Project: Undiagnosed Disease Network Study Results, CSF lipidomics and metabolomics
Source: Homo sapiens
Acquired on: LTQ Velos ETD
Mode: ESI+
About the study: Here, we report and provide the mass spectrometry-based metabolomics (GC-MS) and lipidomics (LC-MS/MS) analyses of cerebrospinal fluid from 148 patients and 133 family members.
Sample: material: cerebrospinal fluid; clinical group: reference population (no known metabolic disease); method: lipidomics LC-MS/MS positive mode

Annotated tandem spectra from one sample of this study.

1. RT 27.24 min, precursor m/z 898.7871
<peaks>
601.5203:10000 (C39H69O4+),
599.5049:7856 (C39H67O4+),
95.0855:2246 (C7H11+),
603.5359:1764 (C39H71O4+),
265.2531:1597 (C18H33O+),
263.2377:1560 (C18H31O+),
121.1014:1365 (C9H13+),
135.1172:1349 (C10H15+),
109.1013:1335 (C8H13+),
123.1171:926 (C9H15+),
149.1327:831 (C11H17+),
339.2904:679 (C21H39O3+),
163.1483:643 (C12H19+),
93.0698:621 (C7H9+),
97.1011:620 (C7H13+),
107.0856:611 (C8H11+),
247.2429:603 (C18H31+),
161.1329:564 (C12H17+),
245.2271:555 (C18H29+),
337.2744:525 (C21H37O3+),
261.2221:505 (C18H29O+),
133.1015:495 (C10H13+)
</peaks>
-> [M+NH4]+ of TG 54:5, C57H100O6 (rule-based lipid annotation).

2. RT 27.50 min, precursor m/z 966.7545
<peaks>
177.1643:10000 (C13H21+),
259.2426:8970 (C19H31+),
173.1329:5044 (C13H17+),
189.1644:4407 (C14H21+),
645.4887:3677 (C43H65O4+),
643.4736:2312 (C43H63O4+),
261.2581:1805 (C19H33+),
135.1172:1764 (C10H15+),
649.5197:1670 (C43H69O4+),
357.2435:1174 (C23H33O3+),
95.0855:1098 (C7H11+),
109.1012:836 (C8H13+),
205.1960:825 (C15H25+),
163.1484:823 (C12H19+),
133.1014:699 (C10H13+),
149.1327:659 (C11H17+),
179.1800:630 (C13H23+),
123.1171:594 (C9H15+),
151.1487:587 (C11H19+),
255.2109:583 (C19H27+),
137.1332:557 (C10H17+),
125.1325:514 (C9H17+)
</peaks>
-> Lipid: TG 60:13 (C63H96O6, [M+NH4]+).

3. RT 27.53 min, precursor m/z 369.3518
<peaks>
369.3524:10000 (C27H45+ precursor),
161.1329:1499 (C12H17+),
147.1173:1372 (C11H15+),
135.1172:1088 (C10H15+),
243.2115:643 (C18H27+),
175.1485:631 (C13H19+),
149.1328:625 (C11H17+),
109.1013:586 (C8H13+),
215.1800:559 (C16H23+),
259.2429:516 (C19H31+),
189.1645:500 (C14H21+),
203.1801:493 (C15H23+),
257.2273:473 (C19H29+),
233.2271:459 (C17H29+),
95.0855:456 (C7H11+),
287.2740:430 (C21H35+),
123.1172:404 (C9H15+),
229.1956:363 (C17H25+),
273.2584:349 (C20H33+),
163.1485:333 (C12H19+),
247.2425:319 (C18H31+),
219.2115:273 (C16H27+)
</peaks>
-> Composition C27H45+; not identified further. Likely class: Steroids and steroid derivatives.

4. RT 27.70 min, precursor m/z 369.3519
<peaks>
369.3524:10000 (C27H45+ precursor),
161.1329:1442 (C12H17+),
147.1173:1417 (C11H15+),
135.1172:1055 (C10H15+),
175.1485:635 (C13H19+),
109.1014:634 (C8H13+),
243.2114:625 (C18H27+),
149.1329:574 (C11H17+),
259.2427:570 (C19H31+),
215.1800:556 (C16H23+),
189.1644:489 (C14H21+),
257.2271:478 (C19H29+),
95.0855:460 (C7H11+),
287.2740:457 (C21H35+),
233.2272:435 (C17H29+),
203.1801:425 (C15H23+),
123.1171:366 (C9H15+),
273.2585:361 (C20H33+),
229.1958:331 (C17H25+),
163.1485:297 (C12H19+),
121.1014:286 (C9H13+),
247.2428:269 (C18H31+)
</peaks>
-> Composition C27H45+; not identified further. Likely class: Steroids and steroid derivatives.

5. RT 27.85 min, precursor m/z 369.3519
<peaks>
369.3523:10000 (C27H45+ precursor),
161.1328:1481 (C12H17+),
147.1172:1427 (C11H15+),
135.1172:1107 (C10H15+),
175.1484:709 (C13H19+),
243.2114:634 (C18H27+),
109.1013:629 (C8H13+),
149.1328:594 (C11H17+),
259.2426:583 (C19H31+),
215.1799:571 (C16H23+),
203.1799:499 (C15H23+),
257.2270:482 (C19H29+),
95.0855:482 (C7H11+),
189.1643:467 (C14H21+),
287.2739:432 (C21H35+),
233.2270:419 (C17H29+),
229.1954:372 (C17H25+),
123.1171:350 (C9H15+),
163.1484:347 (C12H19+),
273.2585:346 (C20H33+),
219.2114:297 (C16H27+),
121.1013:291 (C9H13+)
</peaks>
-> Composition C27H45+; not identified further. Likely class: Steroids and steroid derivatives.

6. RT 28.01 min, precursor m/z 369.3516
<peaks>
369.3524:10000 (C27H45+ precursor),
161.1329:1493 (C12H17+),
147.1173:1438 (C11H15+),
135.1172:1113 (C10H15+),
175.1485:737 (C13H19+),
243.2114:634 (C18H27+),
109.1014:632 (C8H13+),
149.1328:626 (C11H17+),
259.2426:606 (C19H31+),
215.1799:553 (C16H23+),
257.2270:510 (C19H29+),
189.1643:495 (C14H21+),
95.0855:461 (C7H11+),
233.2271:442 (C17H29+),
203.1800:432 (C15H23+),
287.2740:430 (C21H35+),
123.1172:414 (C9H15+),
273.2584:338 (C20H33+),
163.1485:337 (C12H19+),
229.1955:325 (C17H25+),
121.1015:297 (C9H13+),
219.2111:282 (C16H27+)
</peaks>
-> Composition C27H45+; not identified further. Likely class: Steroids and steroid derivatives.

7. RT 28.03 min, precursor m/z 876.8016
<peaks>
577.5208:10000 (C37H69O4+),
603.5367:5195 (C39H71O4+),
265.2533:1785 (C18H33O+),
95.0855:1155 (C7H11+),
109.1014:866 (C8H13+),
121.1014:709 (C9H13+),
135.1173:696 (C10H15+),
247.2428:625 (C18H31+),
239.2376:554 (C16H31O+),
97.1012:508 (C7H13+),
123.1171:486 (C9H15+),
149.1329:386,
111.1170:367,
339.2904:329,
137.1328:238,
151.1485:221,
313.2747:212
</peaks>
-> Level 3: TG 52:2 | C55H102O6 | [M+NH4]+.

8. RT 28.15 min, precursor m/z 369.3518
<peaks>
369.3523:10000 (C27H45+ precursor),
161.1328:1318 (C12H17+),
147.1172:1302 (C11H15+),
135.1172:1020 (C10H15+),
243.2112:652 (C18H27+),
109.1013:637 (C8H13+),
175.1485:625 (C13H19+),
149.1329:609 (C11H17+),
215.1798:609 (C16H23+),
259.2427:528 (C19H31+),
189.1643:492 (C14H21+),
95.0855:479 (C7H11+),
287.2739:475 (C21H35+),
257.2266:433 (C19H29+),
203.1800:413 (C15H23+),
233.2272:387 (C17H29+),
273.2582:342 (C20H33+),
123.1171:339 (C9H15+),
163.1485:308 (C12H19+),
247.2427:294 (C18H31+),
121.1012:275 (C9H13+),
229.1954:269 (C17H25+)
</peaks>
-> Composition C27H45+; not identified further. Likely class: Steroids and steroid derivatives.

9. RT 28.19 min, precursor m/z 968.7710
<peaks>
173.1328:10000 (C13H17+),
261.2581:7695 (C19H33+),
645.4894:7485 (C43H65O4+),
255.2116:4712 (C19H27+),
205.1955:3704 (C15H25+),
95.0855:3411 (C7H11+),
109.1012:2710 (C8H13+),
165.1641:2321 (C12H21+),
123.1170:2306 (C9H15+),
651.5381:2262,
151.1483:1998 (C11H19+),
363.2889:1993 (C23H39O3+),
179.1797:1981 (C13H23+),
137.1328:1791 (C10H17+),
357.2434:1544 (C23H33O3+),
149.1333:1450 (C11H17+),
177.1650:1365,
191.1791:1266 (C14H23+),
135.1174:1045 (C10H15+),
163.1485:767 (C12H19+),
125.1331:730 (C9H17+),
111.1168:694 (C8H15+)
</peaks>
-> Composition C63H102NO6+; not identified further. Likely class: Prenol lipids.

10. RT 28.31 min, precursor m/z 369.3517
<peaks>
369.3525:10000 (C27H45+ precursor),
161.1329:1521 (C12H17+),
147.1173:1371 (C11H15+),
135.1172:1060 (C10H15+),
175.1485:720 (C13H19+),
109.1013:641 (C8H13+),
149.1328:631 (C11H17+),
243.2113:591 (C18H27+),
259.2427:563 (C19H31+),
215.1799:553 (C16H23+),
257.2271:518 (C19H29+),
189.1643:471 (C14H21+),
233.2270:467 (C17H29+),
203.1800:445 (C15H23+),
95.0855:441 (C7H11+),
287.2739:410 (C21H35+),
123.1171:367 (C9H15+),
229.1955:362 (C17H25+),
163.1485:333 (C12H19+),
273.2585:322 (C20H33+),
201.1643:278 (C15H21+),
247.2429:274 (C18H31+)
</peaks>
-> Composition C27H45+; not identified further. Likely class: Steroids and steroid derivatives.

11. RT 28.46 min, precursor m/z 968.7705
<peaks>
177.1642:10000 (C13H21+),
259.2424:8052 (C19H31+),
647.5049:6245 (C43H67O4+),
189.1642:4219 (C14H21+),
135.1171:1054 (C10H15+),
361.2730:531 (C23H37O3+),
163.1482:467 (C12H19+),
107.0850:319,
95.0855:262,
121.1014:232,
125.1320:202
</peaks>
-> Lipid: TG 60:12 (C63H98O6, [M+NH4]+).

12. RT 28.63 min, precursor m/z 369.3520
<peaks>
369.3522:10000 (C27H45+ precursor),
161.1328:1506 (C12H17+),
147.1172:1268 (C11H15+),
135.1172:1113 (C10H15+),
149.1328:725 (C11H17+),
175.1484:723 (C13H19+),
109.1012:635 (C8H13+),
243.2113:577 (C18H27+),
259.2426:538 (C19H31+),
189.1642:523 (C14H21+),
215.1799:515 (C16H23+),
257.2270:498 (C19H29+),
203.1799:486 (C15H23+),
95.0854:458 (C7H11+),
233.2269:424 (C17H29+),
287.2737:403 (C21H35+),
123.1171:385 (C9H15+),
163.1485:360 (C12H19+),
273.2582:324 (C20H33+),
229.1957:306 (C17H25+),
219.2115:294 (C16H27+),
121.1014:283 (C9H13+)
</peaks>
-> Composition C27H45+; not identified further. Likely class: Steroids and steroid derivatives.

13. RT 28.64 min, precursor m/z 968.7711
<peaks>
259.2426:10000 (C19H31+),
177.1641:8416 (C13H21+),
647.5048:6963 (C43H67O4+),
189.1639:3974 (C14H21+),
762.2267:1023,
163.1480:1004 (C12H19+),
438.4179:887,
667.0029:877,
296.2250:872,
837.2281:866,
717.4703:862,
897.9346:814,
751.0634:785,
897.2831:778,
179.0223:772,
774.6821:772,
218.0560:753,
199.9185:740,
294.8363:733,
604.1653:729,
306.1302:720,
197.2099:682
</peaks>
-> Lipid: TG 60:12 (C63H98O6, [M+NH4]+). Sum composition; the individual chains are not resolved.

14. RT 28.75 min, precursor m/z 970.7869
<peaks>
259.2424:10000 (C19H31+),
177.1642:8447 (C13H21+),
649.5203:6201 (C43H69O4+),
189.1642:3252 (C14H21+),
647.5057:1753 (C43H67O4+),
135.1172:1270 (C10H15+),
261.2604:1160,
95.0853:1152 (C7H11+),
163.1480:1056 (C12H19+),
361.2758:999 (C23H37O3+),
109.1014:883 (C8H13+),
717.4833:847,
125.1330:692 (C9H17+),
151.1477:529 (C11H19+),
580.8601:526,
205.1968:517,
128.8400:475,
564.6702:471,
147.1142:468,
320.3950:464,
515.0973:457,
507.6853:453
</peaks>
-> [M+NH4]+ of TG 60:11, C63H100O6 (rule-based lipid annotation).

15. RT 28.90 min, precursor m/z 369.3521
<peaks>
369.3524:10000 (C27H45+ precursor),
161.1329:1615 (C12H17+),
147.1173:1389 (C11H15+),
135.1172:1091 (C10H15+),
175.1485:765 (C13H19+),
149.1328:691 (C11H17+),
109.1013:663 (C8H13+),
243.2114:648 (C18H27+),
215.1799:593 (C16H23+),
259.2427:574 (C19H31+),
257.2271:555 (C19H29+),
189.1643:525 (C14H21+),
95.0855:498 (C7H11+),
287.2740:464 (C21H35+),
203.1801:450 (C15H23+),
233.2271:444 (C17H29+),
123.1171:394 (C9H15+),
163.1485:378 (C12H19+),
273.2585:362 (C20H33+),
229.1957:343 (C17H25+),
247.2428:296 (C18H31+),
121.1014:295 (C9H13+)
</peaks>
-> Composition C27H45+; not identified further. Likely class: Steroids and steroid derivatives.

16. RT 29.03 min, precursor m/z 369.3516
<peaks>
369.3521:10000 (C27H45+ precursor),
161.1327:1560 (C12H17+),
147.1171:1376 (C11H15+),
135.1171:1094 (C10H15+),
175.1483:734 (C13H19+),
149.1327:651 (C11H17+),
109.1012:641 (C8H13+),
243.2111:616 (C18H27+),
259.2423:540 (C19H31+),
215.1798:534 (C16H23+),
257.2268:503 (C19H29+),
189.1642:485 (C14H21+),
95.0854:435 (C7H11+),
203.1798:428 (C15H23+),
233.2269:428 (C17H29+),
287.2739:414 (C21H35+),
123.1170:375 (C9H15+),
163.1483:336 (C12H19+),
273.2581:331 (C20H33+),
219.2110:310 (C16H27+),
229.1954:309 (C17H25+),
121.1012:298 (C9H13+)
</peaks>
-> Composition C27H45+; not identified further. Possibly formed in the source.

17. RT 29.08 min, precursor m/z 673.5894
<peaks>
305.2456:10000 (C18H34NaO2+),
673.5909:7988 (C45H78NaO2+ precursor),
369.3521:2817 (C27H45+),
147.1172:1071 (C11H15+),
161.1328:1051 (C12H17+),
135.1171:557 (C10H15+),
175.1482:520 (C13H19+),
149.1327:469 (C11H17+),
109.1013:443 (C8H13+),
95.0854:344,
243.2116:344,
121.1011:298,
259.2418:241,
257.2281:227,
215.1796:217,
133.1012:208,
229.1957:202
</peaks>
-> C45H78NaO2+; most likely C45H78O2 as [M+Na]+. No structure assigned. Likely class: Steroids and steroid derivatives.

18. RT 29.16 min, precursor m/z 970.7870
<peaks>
259.2424:10000 (C19H31+),
885.7879:9023,
177.1640:8252 (C13H21+),
649.5198:6201 (C43H69O4+),
189.1639:2993 (C14H21+),
647.5056:1864 (C43H67O4+),
361.2753:1450 (C23H37O3+),
135.1167:1335 (C10H15+),
601.5155:1320,
261.2583:1257 (C19H33+),
163.1483:1035 (C12H19+),
579.5383:1012 (C40H69NO+•),
125.1324:723 (C9H17+),
109.1015:707 (C8H13+),
205.1956:707 (C15H25+),
149.1326:639 (C11H17+),
137.1342:584,
95.0861:566 (C7H11+),
429.9787:543,
363.2953:520,
138.1461:517,
655.7277:485
</peaks>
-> triacylglycerol; TG 60:11; C63H100O6; [M+NH4]+.

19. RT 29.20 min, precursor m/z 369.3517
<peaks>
369.3520:10000 (C27H45+ precursor),
161.1327:1482 (C12H17+),
147.1171:1229 (C11H15+),
135.1171:1177 (C10H15+),
175.1484:836 (C13H19+),
149.1328:759 (C11H17+),
109.1013:605 (C8H13+),
243.2112:597 (C18H27+),
257.2267:558 (C19H29+),
259.2423:558 (C19H31+),
215.1797:552 (C16H23+),
233.2268:529 (C17H29+),
95.0855:511 (C7H11+),
189.1641:470 (C14H21+),
203.1798:406 (C15H23+),
163.1484:394 (C12H19+),
123.1170:381 (C9H15+),
287.2737:362 (C21H35+),
273.2586:355 (C20H33+),
229.1953:349 (C17H25+),
219.2113:303 (C16H27+),
247.2424:282 (C18H31+)
</peaks>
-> Composition C27H45+; not identified further. Likely class: Steroids and steroid derivatives.
